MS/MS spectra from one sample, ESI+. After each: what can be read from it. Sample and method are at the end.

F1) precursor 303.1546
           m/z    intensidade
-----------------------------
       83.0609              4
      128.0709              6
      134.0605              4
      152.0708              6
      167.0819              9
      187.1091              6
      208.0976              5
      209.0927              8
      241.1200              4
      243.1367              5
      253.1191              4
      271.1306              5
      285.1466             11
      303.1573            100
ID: Ion formula probably C13H23N2O6+. Estimated probability 0.52. RT = 1.4 min.
Peak formulas, by exact mass: m/z 83.0609 C4H7N2+ | m/z 128.0709 C6H10NO2+ | m/z 134.0605 C8H8NO+ | m/z 152.0708 C8H10NO2+ | m/z 167.0819 C8H11N2O2+ | m/z 187.1091 C8H15N2O3+ | m/z 208.0976 C11H14NO3+ (loss of C2H9NO3) | m/z 209.0927 C10H13N2O3+ (loss of C3H10O3) | m/z 241.1200 C11H17N2O4+ (loss of C2H6O2) | m/z 253.1191 C12H17N2O4+ (loss of CH6O2) | m/z 271.1306 C12H19N2O5+ (loss of CH4O) | m/z 285.1466 C13H21N2O5+ (loss of H2O) | m/z 303.1573 C13H23N2O6+ precursor

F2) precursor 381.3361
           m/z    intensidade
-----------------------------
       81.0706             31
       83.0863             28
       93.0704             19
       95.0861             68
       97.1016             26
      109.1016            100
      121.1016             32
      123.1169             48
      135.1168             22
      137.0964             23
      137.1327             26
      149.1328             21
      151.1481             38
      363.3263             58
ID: The ion is C24H45O3+. Estimated probability 0.94. RT = 11.1 min.
Peak formulas, by exact mass: m/z 81.0706 C6H9+ | m/z 83.0863 C6H11+ | m/z 93.0704 C7H9+ | m/z 95.0861 C7H11+ | m/z 97.1016 C7H13+ | m/z 109.1016 C8H13+ | m/z 121.1016 C9H13+ | m/z 123.1169 C9H15+ | m/z 135.1168 C10H15+ | m/z 137.0964 C9H13O+ | m/z 137.1327 C10H17+ | m/z 149.1328 C11H17+ | m/z 151.1481 C11H19+ | m/z 363.3263 C24H43O2+ (loss of H2O)

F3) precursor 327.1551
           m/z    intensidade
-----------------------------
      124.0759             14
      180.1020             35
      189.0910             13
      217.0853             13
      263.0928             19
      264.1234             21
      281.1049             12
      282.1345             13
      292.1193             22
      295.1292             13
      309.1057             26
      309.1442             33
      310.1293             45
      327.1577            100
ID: The ion is C15H23N2O6+. Estimated probability 1.00. RT = 2.8 min.
Peak formulas, by exact mass: m/z 124.0759 C7H10NO+ | m/z 180.1020 C10H14NO2+ | m/z 189.0910 C12H13O2+ | m/z 263.0928 C14H15O5+ (loss of CH8N2O) | m/z 264.1234 C14H18NO4+ (loss of CH5NO2) | m/z 282.1345 C14H20NO5+ (loss of CH3NO) | m/z 292.1193 C15H18NO5+ (loss of H2O + NH3) | m/z 295.1292 C14H19N2O5+ (loss of CH4O) | m/z 310.1293 C15H20NO6+ (loss of NH3) | m/z 327.1577 C15H23N2O6+ precursor

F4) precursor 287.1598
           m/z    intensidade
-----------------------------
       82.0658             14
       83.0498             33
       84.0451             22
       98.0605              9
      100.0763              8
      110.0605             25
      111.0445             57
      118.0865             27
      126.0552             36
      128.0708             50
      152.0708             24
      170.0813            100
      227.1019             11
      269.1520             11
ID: The ion is C13H23N2O5+. Estimated probability 0.98. RT = 2.1 min.
Peak formulas, by exact mass: m/z 82.0658 C5H8N+ | m/z 83.0498 C5H7O+ | m/z 84.0451 C4H6NO+ | m/z 98.0605 C5H8NO+ | m/z 100.0763 C5H10NO+ | m/z 110.0605 C6H8NO+ | m/z 111.0445 C6H7O2+ | m/z 118.0865 C5H12NO2+ | m/z 126.0552 C6H8NO2+ | m/z 128.0708 C6H10NO2+ | m/z 152.0708 C8H10NO2+ | m/z 170.0813 C8H12NO3+

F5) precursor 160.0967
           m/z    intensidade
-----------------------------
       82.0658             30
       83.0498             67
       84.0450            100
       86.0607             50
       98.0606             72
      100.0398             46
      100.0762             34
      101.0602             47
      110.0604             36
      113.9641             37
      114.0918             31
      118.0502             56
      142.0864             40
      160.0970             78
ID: The ion is C7H14NO3+. Estimated probability 0.99. RT = 0.8 min.
Peak formulas, by exact mass: m/z 82.0658 C5H8N+ (loss of C2H6O3) | m/z 83.0498 C5H7O+ (loss of C2H7NO2) | m/z 84.0450 C4H6NO+ (loss of C3H8O2) | m/z 86.0607 C4H8NO+ (loss of C3H6O2) | m/z 98.0606 C5H8NO+ (loss of C2H6O2) | m/z 100.0398 C4H6NO2+ (loss of C3H8O) | m/z 100.0762 C5H10NO+ (loss of C2H4O2) | m/z 101.0602 C5H9O2+ (loss of C2H5NO) | m/z 110.0604 C6H8NO+ (loss of CH6O2) | m/z 114.0918 C6H12NO+ (loss of CH2O2) | m/z 118.0502 C4H8NO3+ (loss of C3H6) | m/z 142.0864 C7H12NO2+ (loss of H2O) | m/z 160.0970 C7H14NO3+ precursor

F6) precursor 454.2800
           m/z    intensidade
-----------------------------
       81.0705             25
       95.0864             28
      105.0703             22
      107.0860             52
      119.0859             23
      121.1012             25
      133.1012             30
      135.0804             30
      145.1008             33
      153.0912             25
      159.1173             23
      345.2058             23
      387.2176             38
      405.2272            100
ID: Likely formula C24H36O7 ([M+NH4]+, ion C24H40NO7+). Estimated probability 0.97. RT = 10.6 min.
Peak formulas, by exact mass: m/z 81.0705 C6H9+ | m/z 95.0864 C7H11+ | m/z 105.0703 C8H9+ | m/z 107.0860 C8H11+ | m/z 119.0859 C9H11+ | m/z 121.1012 C9H13+ | m/z 133.1012 C10H13+ | m/z 135.0804 C9H11O+ | m/z 145.1008 C11H13+ | m/z 153.0912 C9H13O2+ | m/z 159.1173 C12H15+ | m/z 387.2176 C23H31O5+ (loss of CH9NO2) | m/z 405.2272 C23H33O6+ (loss of CH7NO)

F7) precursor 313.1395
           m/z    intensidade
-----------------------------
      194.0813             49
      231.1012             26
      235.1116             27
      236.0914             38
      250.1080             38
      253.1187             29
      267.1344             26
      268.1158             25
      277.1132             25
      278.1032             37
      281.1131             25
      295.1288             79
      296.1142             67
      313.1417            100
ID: The ion is C14H21N2O6+. Estimated probability 1.00. RT = 2.8 min.
Peak formulas, by exact mass: m/z 194.0813 C10H12NO3+ | m/z 250.1080 C13H16NO4+ (loss of CH5NO2) | m/z 253.1187 C12H17N2O4+ (loss of C2H4O2) | m/z 267.1344 C13H19N2O4+ (loss of CH2O2) | m/z 278.1032 C14H16NO5+ (loss of H2O + NH3) | m/z 295.1288 C14H19N2O5+ (loss of H2O) | m/z 296.1142 C14H18NO6+ (loss of NH3) | m/z 313.1417 C14H21N2O6+ precursor

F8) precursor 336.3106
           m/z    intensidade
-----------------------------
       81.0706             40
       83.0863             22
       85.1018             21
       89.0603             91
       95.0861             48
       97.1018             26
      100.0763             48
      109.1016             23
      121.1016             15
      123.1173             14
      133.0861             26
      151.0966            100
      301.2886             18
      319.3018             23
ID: The ion is C18H42NO4+. Estimated probability 0.99. RT = 10.8 min.
Peak formulas, by exact mass: m/z 81.0706 C6H9+ | m/z 83.0863 C6H11+ | m/z 85.1018 C6H13+ | m/z 95.0861 C7H11+ | m/z 97.1018 C7H13+ | m/z 109.1016 C8H13+ | m/z 121.1016 C9H13+ | m/z 123.1173 C9H15+ | m/z 151.0966 C6H15O4+

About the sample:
Source given for the study: environmental samples
Instrument: Q Exactive
Preparation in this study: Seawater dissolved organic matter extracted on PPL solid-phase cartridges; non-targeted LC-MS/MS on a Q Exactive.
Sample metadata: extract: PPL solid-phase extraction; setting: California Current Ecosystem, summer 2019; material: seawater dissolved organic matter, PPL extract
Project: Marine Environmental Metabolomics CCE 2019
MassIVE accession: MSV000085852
